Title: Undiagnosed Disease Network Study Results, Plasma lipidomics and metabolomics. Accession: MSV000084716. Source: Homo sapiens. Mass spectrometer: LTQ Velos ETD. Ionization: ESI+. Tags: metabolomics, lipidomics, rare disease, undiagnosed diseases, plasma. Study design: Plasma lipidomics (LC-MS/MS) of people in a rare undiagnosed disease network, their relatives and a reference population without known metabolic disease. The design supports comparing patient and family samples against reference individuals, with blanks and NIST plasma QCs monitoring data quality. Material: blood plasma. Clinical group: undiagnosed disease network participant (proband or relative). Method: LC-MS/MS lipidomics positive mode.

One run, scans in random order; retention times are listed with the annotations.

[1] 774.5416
++++, >70%: 385.2729 [C25H37O3+]	184.0730 [C5H15NO4P+]
++, 10-30%: 390.2763 [C20H41NO4P+]	292.2992 [C20H38N+]	185.0767
+, <10%: 186.0774	171.1166	159.1167	147.1165	145.1009 [C11H13+]	143.0852	133.1009 [C10H13+]	131.0854 [C10H11+]	121.1009	119.0853 [C9H11+]	117.0696 [C9H9+]	109.1009	107.0852 [C8H11+]	105.0695 [C8H9+]	95.0851 [C7H11+]	93.0695 [C7H9+]	91.0538 [C7H7+]
Annotation: The ion is C45H77NO7P+. Likely class: Glycerophospholipids. tR 1170 s.

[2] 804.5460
++++, >70%: 621.4835	146.9815 [C2H5NaO4P+]
+++, 30-70%: 599.5024
++, 10-30%: 745.4760 [C41H71NaO8P+]
+, <10%: 804.5499 [precursor]	465.2367 [C23H39NaO6P+]	263.2364	184.0730
Annotation: Likely formula C44H80NO8P ([M+Na]+, ion C44H80NNaO8P+). Likely class: Glycerophospholipids. tR 1042 s.

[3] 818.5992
++++, >70%: 759.5292 [C43H77NaO7P+]
+++, 30-70%: 635.5362	146.9816 [C2H5NaO4P+]
++, 10-30%: 613.5545
+, <10%: 818.6035 [precursor]
Annotation: Likely formula C46H86NO7P ([M+Na]+, ion C46H86NNaO7P+). Likely class: Glycerophospholipids. tR 1288 s.

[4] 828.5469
++++, >70%: 645.4838
+++, 30-70%: 146.9815 [C2H5NaO4P+]
++, 10-30%: 769.4761 [C43H71NaO8P+]	623.5019
+, <10%: 828.5485 [precursor]	489.2370	337.2730 [C21H37O3+]	184.0729
Annotation: Likely formula C46H80NO8P ([M+Na]+, ion C46H80NNaO8P+). Likely class: Glycerophospholipids. tR 1021 s.

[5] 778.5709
++++, >70%: 392.2915 [C20H43NO4P+]
+++, 30-70%: 387.2763 [C24H37NO3+•]
++, 10-30%: 760.5378 [C45H77O7P+•]	418.2836
+, <10%: 637.5230	361.2592	294.3101
Annotation: The ion is C45H81NO7P+. Likely class: Glycerophospholipids. tR 1299 s.

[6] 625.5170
++++, >70%: 339.2888 [C21H39O3+]
+++, 30-70%: 625.5178 [precursor]	95.0851 [C7H11+]
++, 10-30%: 393.2991 [C24H41O4+]	265.2522 [C18H33O+]	203.1790 [C15H23+]	149.1320 [C11H17+]	135.1167 [C10H15+]	133.1009 [C10H13+]	131.0853 [C10H11+]	121.1009 [C9H13+]	119.0853 [C9H11+]	109.1009 [C8H13+]	107.0852 [C8H11+]	105.0696 [C8H9+]	97.1008 [C7H13+]	93.0695 [C7H9+]	91.0538 [C7H7+]
+, <10%: 247.2418 [C18H31+]	147.1165 [C11H15+]	123.1165 [C9H15+]	117.0695 [C9H9+]
Annotation: Likely formula C41H70O5 ([M+H-H2O]+, ion C41H69O4+). Likely class: Glycerolipids. tR 901 s.

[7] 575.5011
++++, >70%: 575.5027 [precursor]
+++, 30-70%: 95.0851 [C7H11+]
++, 10-30%: 263.2366 [C18H31O+]	239.2367 [C16H31O+]	123.1167 [C9H15+]	109.1009 [C8H13+]
+, <10%: 245.2260 [C18H29+]	175.1479 [C13H19+]	163.1478 [C12H19+]	161.1323 [C12H17+]	151.1478 [C11H19+]	149.1323 [C11H17+]	147.1167 [C11H15+]	137.1324 [C10H17+]	135.1167 [C10H15+]	133.1010 [C10H13+]	121.1010 [C9H13+]	119.0853 [C9H11+]	111.1165 [C8H15+]	107.0853 [C8H11+]	97.1008 [C7H13+]	93.0695 [C7H9+]
Annotation: The ion is C37H67O4+. Likely class: Glycerolipids. tR 881 s.

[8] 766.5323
++++, >70%: 583.4684	146.9816 [C2H5NaO4P+]
+++, 30-70%: 561.4866
++, 10-30%: 707.4611 [C38H69NaO8P+]
+, <10%: 766.5342 [precursor]	465.2369 [C23H39NaO6P+]	427.2219	263.2369	225.2210	184.0731
Annotation: Likely formula C41H78NO8P ([M+Na]+, ion C41H78NNaO8P+). Likely class: Glycerophospholipids. tR 1057 s.

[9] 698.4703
++++, >70%: 557.4536 [C34H62NaO4+]	535.4719 [C34H63O4+]	164.0081 [C2H8NNaO4P+]
+++, 30-70%: 120.9659
++, 10-30%: 655.4301 [C34H65NaO8P+]
+, <10%: 698.4724 [precursor]	575.4644 [C34H64NaO5+]	447.2475	429.2368 [C20H39NaO6P+]	385.1748 [C17H31NaO6P+]	253.2523	209.1897	145.9976 [C2H6NNaO3P+]
Annotation: Likely formula C36H70NO8P ([M+Na]+, ion C36H70NNaO8P+). Likely class: Glycerophospholipids. tR 1063 s.

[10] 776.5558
++++, >70%: 385.2731 [C25H37O3+]
++, 10-30%: 392.2918 [C20H43NO4P+]	294.3152 [C20H40N+]	184.0731 [C5H15NO4P+]
+, <10%: 185.0766	171.1165	159.1166	147.1166	145.1010 [C11H13+]	143.0853	135.1167	133.1010 [C10H13+]	131.0854 [C10H11+]	121.1009 [C9H13+]	119.0853 [C9H11+]	117.0697 [C9H9+]	109.1008	107.0852 [C8H11+]	105.0696 [C8H9+]	95.0851 [C7H11+]	93.0695 [C7H9+]	91.0538 [C7H7+]
Annotation: The ion is C45H79NO7P+. Likely class: Glycerophospholipids. tR 1270 s.

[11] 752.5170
++++, >70%: 569.4526	146.9816 [C2H5NaO4P+]
+++, 30-70%: 693.4454 [C37H67NaO8P+]	547.4714 [C35H63O4+]
++, 10-30%: 752.5194 [precursor]
+, <10%: 465.2366 [C23H39NaO6P+]	211.2055	184.0731
Annotation: Likely formula C40H76NO8P ([M+Na]+, ion C40H76NNaO8P+). Likely class: Glycerophospholipids. tR 992 s.

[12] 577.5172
++++, >70%: 577.5186 [precursor]
++, 10-30%: 265.2523 [C18H33O+]	239.2367 [C16H31O+]	135.1168 [C10H15+]	123.1167 [C9H15+]	121.1010 [C9H13+]	109.1010 [C8H13+]	97.1008 [C7H13+]	95.0852 [C7H11+]
+, <10%: 247.2418 [C18H31+]	221.2262 [C16H29+]	165.1637 [C12H21+]	163.1480 [C12H19+]	153.1274 [C10H17O+]	151.1479 [C11H19+]	149.1323 [C11H17+]	149.0226	137.1324 [C10H17+]	125.1323 [C9H17+]	111.1166 [C8H15+]	107.0852 [C8H11+]	93.0696 [C7H9+]
Annotation: The ion is C37H69O4+. Likely class: Glycerolipids. tR 988 s.

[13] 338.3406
++++, >70%: 338.3413 [precursor]
+++, 30-70%: 321.3151 [C22H41O+]	303.3044 [C22H39+]
++, 10-30%: 149.1324 [C11H17+]	135.1168 [C10H15+]	114.0911 [C6H12NO+]	111.1166 [C8H15+]	97.1008 [C7H13+]
+, <10%: 198.1851 [C12H24NO+]	184.1694 [C11H22NO+]	177.1638 [C13H21+]	170.1539 [C10H20NO+]	163.1480 [C12H19+]	156.1381 [C9H18NO+]	142.1225 [C8H16NO+]	139.1117 [C9H15O+]	128.1069 [C7H14NO+]	123.1167 [C9H15+]	121.1010 [C9H13+]	109.1010 [C8H13+]	100.0754	95.0852
Annotation: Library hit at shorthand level: FA 22:1 amide | C22H43NO | [M+H]+. Compound class: fatty acid amide. tR 814 s.

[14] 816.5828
++++, >70%: 757.5135 [C43H75NaO7P+]
+++, 30-70%: 633.5210
++, 10-30%: 816.5878 [precursor]	611.5389	146.9816 [C2H5NaO4P+]
Annotation: Likely formula C46H84NO7P ([M+Na]+, ion C46H84NNaO7P+). Likely class: Glycerophospholipids. tR 1187 s.

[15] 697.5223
++++, >70%: 514.4589
+++, 30-70%: 638.4509 [C34H66NNaO6P+]
++, 10-30%: 146.9816 [C2H5NaO4P+]
+, <10%: 697.5245 [precursor]	492.4778	474.4666
Annotation: [M+Na]+ of SM 32:1;O2, C37H75N2O6P. tR 936 s.

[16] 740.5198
++++, >70%: 599.5029 [C39H67O4+]
++, 10-30%: 263.2367 [C18H31O+]	184.0731 [C5H15NO4P+]
+, <10%: 337.2731 [C21H37O3+]	306.2788 [C20H36NO+]	245.2261	175.1479	163.1480	161.1322	137.1324	135.1168	133.1011	123.1167 [C9H15+]	121.1010	109.1010 [C8H13+]	95.0852 [C7H11+]
Annotation: The ion is C41H75NO8P+. Likely class: Glycerophospholipids. tR 1064 s.

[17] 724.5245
++++, >70%: 361.2732 [C23H37O3+]
+++, 30-70%: 364.2604 [C18H39NO4P+]
++, 10-30%: 266.2837 [C18H36N+]	203.1790 [C15H23+]	133.1009 [C10H13+]	129.0544 [C6H9O3+]	121.1009 [C9H13+]	119.0852 [C9H11+]	105.0695 [C8H9+]	95.0851 [C7H11+]	93.0694 [C7H9+]	91.0538 [C7H7+]
+, <10%: 269.2258 [C20H29+]	171.1164 [C13H15+]	157.1008 [C12H13+]	147.1165 [C11H15+]	145.1008 [C11H13+]	135.1167 [C10H15+]	131.0852 [C10H11+]	117.0696 [C9H9+]	109.1009 [C8H13+]	107.0852 [C8H11+]
Annotation: The ion is C41H75NO7P+. Likely class: Glycerophospholipids. tR 1189 s.

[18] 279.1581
++++, >70%: 149.0231 [C8H5O3+]
+, <10%: 220.9719
Annotation: Likely formula C16H22O4 ([M+H]+, ion C16H23O4+). Likely class: Benzene and substituted derivatives. tR 906 s.
Possible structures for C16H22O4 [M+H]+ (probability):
Diisobutyl phthalate, CC(C)COC(=O)c1ccccc1C(=O)OCC(C)C, p=29%
Dibutyl phthalate, CCCCOC(=O)c1ccccc1C(=O)OCCCC, p=8%
Octyl hydrogen phthalate, CCCCCCCCOC(=O)c1ccccc1C(=O)O, p=7%
none of these, p=56%

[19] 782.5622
++++, >70%: 599.5007	146.9816 [C2H5NaO4P+]
+++, 30-70%: 723.4927 [C39H73NaO8P+]	577.5187 [C37H69O4+]
++, 10-30%: 782.5669 [precursor]	184.0731
+, <10%: 467.2524 [C23H41NaO6P+]	441.2371	265.2523
Annotation: [M+Na]+ of PC 34:1, C42H82NO8P. tR 1206 s.
